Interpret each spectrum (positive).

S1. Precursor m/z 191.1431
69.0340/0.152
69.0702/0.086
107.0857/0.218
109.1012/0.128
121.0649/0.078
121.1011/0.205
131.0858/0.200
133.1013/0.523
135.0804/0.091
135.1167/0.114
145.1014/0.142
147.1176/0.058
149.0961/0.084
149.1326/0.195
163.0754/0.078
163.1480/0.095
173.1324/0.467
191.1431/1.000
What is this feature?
The ion is C13H19O+. tR 3.7 min.
Fragment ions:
  69.0340 C4H5O+
  69.0702 C5H9+
  107.0857 C8H11+ loss of C5H8O
  109.1012 C8H13+ loss of C5H6O
  121.0649 C8H9O+ loss of C5H10
  121.1011 C9H13+ loss of C4H6O
  131.0858 C10H11+ loss of C3H8O
  133.1013 C10H13+ loss of C3H6O
  135.0804 C9H11O+ loss of C4H8
  135.1167 C10H15+ loss of C3H4O
  145.1014 C11H13+ loss of C2H6O
  147.1176 C11H15+ loss of C2H4O
  149.0961 C10H13O+ loss of C3H6
  149.1326 C11H17+ loss of C2H2O
  163.1480 C12H19+ loss of CO
  173.1324 C13H17+ loss of H2O
  191.1431 C13H19O+ (precursor)

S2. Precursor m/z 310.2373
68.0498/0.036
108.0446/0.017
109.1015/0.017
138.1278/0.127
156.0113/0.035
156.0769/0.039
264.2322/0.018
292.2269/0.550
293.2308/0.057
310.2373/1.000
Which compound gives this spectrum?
Ion formula probably C18H32NO3+. Another ion of the same compound would help confirm this. tR 3.8 min.
Fragment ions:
  68.0498 C4H6N+
  138.1278 C9H16N+
  292.2269 C18H30NO2+ loss of H2O
  310.2373 C18H32NO3+ (precursor)

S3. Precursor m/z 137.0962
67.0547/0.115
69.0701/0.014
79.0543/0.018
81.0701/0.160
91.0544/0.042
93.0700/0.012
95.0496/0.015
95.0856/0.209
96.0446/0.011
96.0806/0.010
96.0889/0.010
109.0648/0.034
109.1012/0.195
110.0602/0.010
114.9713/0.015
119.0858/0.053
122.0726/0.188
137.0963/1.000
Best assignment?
The ion is C9H13O+. tR 3.8 min.
Fragment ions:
  67.0547 C5H7+ loss of C4H6O
  69.0701 C5H9+ loss of C4H4O
  79.0543 C6H7+ loss of C3H6O
  81.0701 C6H9+ loss of C3H4O
  91.0544 C7H7+ loss of C2H6O
  93.0700 C7H9+ loss of C2H4O
  95.0496 C6H7O+ loss of C3H6
  95.0856 C7H11+ loss of C2H2O
  109.0648 C7H9O+ loss of C2H4
  109.1012 C8H13+ loss of CO
  119.0858 C9H11+ loss of H2O
  122.0726 C8H10O+•
  137.0963 C9H13O+ (precursor)

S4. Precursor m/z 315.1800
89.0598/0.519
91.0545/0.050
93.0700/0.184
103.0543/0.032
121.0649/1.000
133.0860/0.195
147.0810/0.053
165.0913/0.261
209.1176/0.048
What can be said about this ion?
The ion is C16H27O6+. Likely class: Phenol ethers. tR 3.8 min.
Fragment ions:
  89.0598 C4H9O2+
  91.0545 C7H7+
  93.0700 C7H9+
  121.0649 C8H9O+
  133.0860 C6H13O3+
  147.0810 C10H11O+
  165.0913 C10H13O2+
  209.1176 C12H17O3+

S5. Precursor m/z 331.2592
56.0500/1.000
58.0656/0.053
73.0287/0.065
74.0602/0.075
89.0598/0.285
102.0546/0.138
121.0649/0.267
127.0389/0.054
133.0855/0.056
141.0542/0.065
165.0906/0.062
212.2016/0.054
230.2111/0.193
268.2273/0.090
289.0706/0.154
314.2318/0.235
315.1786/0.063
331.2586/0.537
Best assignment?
Likely formula C17H34N2O4 ([M+H]+, ion C17H35N2O4+). Likely class: Carboxylic acids and derivatives. tR 3.8 min.
Fragment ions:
  56.0500 C3H6N+
  58.0656 C3H8N+
  73.0287 C3H5O2+
  74.0602 C3H8NO+
  102.0546 C4H8NO2+
  121.0649 C8H9O+
  127.0389 C6H7O3+
  141.0542 C7H9O3+
  165.0906 C10H13O2+
  212.2016 C13H26NO+
  230.2111 C13H28NO2+
  268.2273 C16H30NO2+ loss of CH5NO2
  314.2318 C17H32NO4+ loss of NH3
  331.2586 C17H35N2O4+ (precursor)

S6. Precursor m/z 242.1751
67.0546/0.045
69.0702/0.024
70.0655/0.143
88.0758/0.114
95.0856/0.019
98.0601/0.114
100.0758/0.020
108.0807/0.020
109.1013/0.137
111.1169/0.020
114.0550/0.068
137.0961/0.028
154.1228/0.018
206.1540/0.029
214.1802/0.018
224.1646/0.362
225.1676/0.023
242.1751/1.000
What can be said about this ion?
The ion is C13H24NO3+. tR 4.0 min.
Fragment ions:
  67.0546 C5H7+
  69.0702 C5H9+
  70.0655 C4H8N+
  88.0758 C4H10NO+
  95.0856 C7H11+
  98.0601 C5H8NO+
  100.0758 C5H10NO+
  108.0807 C7H10N+
  109.1013 C8H13+
  111.1169 C8H15+
  114.0550 C5H8NO2+
  137.0961 C9H13O+
  154.1228 C9H16NO+ loss of C4H8O2
  206.1540 C13H20NO+ loss of 2 H2O
  214.1802 C12H24NO2+ loss of CO
  224.1646 C13H22NO2+ loss of H2O
  242.1751 C13H24NO3+ (precursor)

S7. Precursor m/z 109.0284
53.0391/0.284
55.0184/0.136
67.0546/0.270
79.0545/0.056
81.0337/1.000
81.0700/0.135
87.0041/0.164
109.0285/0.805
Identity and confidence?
The ion is C6H5O2+. tR 4.0 min.
Structure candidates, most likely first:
  1,4-benzoquinone, O=C1C=CC(=O)C=C1 as [M+H]+: 0.27
  5-Hydroxymethyl-2-furancarboxaldehyde, O=Cc1ccc(CO)o1 as [M+H-H2O]+: 0.10
  1,2-Benzoquinone, O=C1C=CC=CC1=O as [M+H]+: 0.06
  something else: 0.57
Fragment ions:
  53.0391 C4H5+ loss of C2O2
  55.0184 C3H3O+ loss of C3H2O
  81.0337 C5H5O+ loss of CO
  109.0285 C6H5O2+ (precursor)

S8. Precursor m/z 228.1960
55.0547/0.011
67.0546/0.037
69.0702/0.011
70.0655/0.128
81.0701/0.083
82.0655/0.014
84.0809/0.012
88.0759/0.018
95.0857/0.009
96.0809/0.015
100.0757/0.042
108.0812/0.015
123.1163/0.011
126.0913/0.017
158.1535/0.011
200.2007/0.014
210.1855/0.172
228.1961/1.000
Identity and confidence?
The ion is C13H26NO2+. tR 4.1 min.
Fragment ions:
  55.0547 C4H7+
  67.0546 C5H7+
  69.0702 C5H9+
  70.0655 C4H8N+
  81.0701 C6H9+
  82.0655 C5H8N+
  84.0809 C5H10N+
  88.0759 C4H10NO+
  95.0857 C7H11+
  96.0809 C6H10N+
  100.0757 C5H10NO+
  108.0812 C7H10N+
  123.1163 C9H15+
  126.0913 C7H12NO+
  158.1535 C9H20NO+ loss of C4H6O
  200.2007 C12H26NO+ loss of CO
  210.1855 C13H24NO+ loss of H2O
  228.1961 C13H26NO2+ (precursor)

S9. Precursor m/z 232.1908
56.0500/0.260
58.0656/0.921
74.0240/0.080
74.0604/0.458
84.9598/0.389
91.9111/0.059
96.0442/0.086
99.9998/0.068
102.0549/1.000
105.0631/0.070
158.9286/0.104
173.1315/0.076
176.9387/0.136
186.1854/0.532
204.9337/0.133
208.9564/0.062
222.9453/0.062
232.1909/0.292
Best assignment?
Likely formula C12H25NO3 ([M+H]+, ion C12H26NO3+). Likely class: Carboxylic acids and derivatives. tR 4.1 min.
Structure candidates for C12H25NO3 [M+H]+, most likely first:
  2-amino-4-octoxybutanoic acid, CCCCCCCCOCCC(N)C(=O)O: 0.41
  something else: 0.59
Fragment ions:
  56.0500 C3H6N+
  58.0656 C3H8N+
  74.0240 C2H4NO2+
  74.0604 C3H8NO+
  96.0442 C5H6NO+
  102.0549 C4H8NO2+
  186.1854 C11H24NO+ loss of CH2O2
  232.1909 C12H26NO3+ (precursor)

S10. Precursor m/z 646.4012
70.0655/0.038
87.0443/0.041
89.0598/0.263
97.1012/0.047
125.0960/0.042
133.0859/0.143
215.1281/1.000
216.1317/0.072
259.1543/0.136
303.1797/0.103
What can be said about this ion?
Likely formula C29H56O14 ([M+NH4]+, ion C29H60NO14+). tR 4.1 min.
Structure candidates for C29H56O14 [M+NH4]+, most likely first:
  O=C(O)CCCCCCCC(=O)OCCOCCOCCOCCOCCOCCOCCOCCOCCOCCO (in silico): 0.16
  something else: 0.84
Fragment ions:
  87.0443 C4H7O2+
  89.0598 C4H9O2+
  97.1012 C7H13+
  125.0960 C8H13O+
  133.0859 C6H13O3+
  215.1281 C11H19O4+
  259.1543 C13H23O5+
  303.1797 C15H27O6+

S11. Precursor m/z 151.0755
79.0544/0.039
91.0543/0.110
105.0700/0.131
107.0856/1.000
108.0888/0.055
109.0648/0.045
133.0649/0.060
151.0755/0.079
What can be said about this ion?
Likely formula C9H10O2 ([M+H]+, ion C9H11O2+). Likely class: Benzene and substituted derivatives. tR 4.2 min.
Structure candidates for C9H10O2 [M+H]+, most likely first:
  3,4-Dimethylbenzoic acid, Cc1ccc(C(=O)O)cc1C: 0.23
  Hydrocinnamic acid, O=C(O)CCc1ccccc1: 0.09
  3,5-dimethylbenzoic acid, Cc1cc(C)cc(C(=O)O)c1: 0.08
  2,3-dimethylbenzoic acid, Cc1cccc(C(=O)O)c1C: 0.07
  2,4-dimethylbenzoic acid, Cc1ccc(C(=O)O)c(C)c1: 0.05
  something else: 0.48
Fragment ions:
  91.0543 C7H7+ loss of C2H4O2
  105.0700 C8H9+ loss of CH2O2
  107.0856 C8H11+ loss of CO2
  109.0648 C7H9O+ loss of C2H2O
  133.0649 C9H9O+ loss of H2O
  151.0755 C9H11O2+ (precursor)

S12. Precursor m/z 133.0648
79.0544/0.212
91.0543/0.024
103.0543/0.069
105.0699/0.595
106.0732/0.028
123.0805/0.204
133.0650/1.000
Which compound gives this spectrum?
The ion is C9H9O+. tR 4.2 min.
Fragment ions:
  79.0544 C6H7+ loss of C3H2O
  103.0543 C8H7+ loss of CH2O
  105.0699 C8H9+ loss of CO
  133.0650 C9H9O+ (precursor)

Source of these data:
Sample origin: Homo sapiens
Acquired on: Q Exactive
Study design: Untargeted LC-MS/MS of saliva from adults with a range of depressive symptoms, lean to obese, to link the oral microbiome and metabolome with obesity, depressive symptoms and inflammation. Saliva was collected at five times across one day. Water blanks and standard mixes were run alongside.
Sample: time: 19:00 h; material: saliva; extract: 80% methanol
Title: SEED - Saliva Dataset
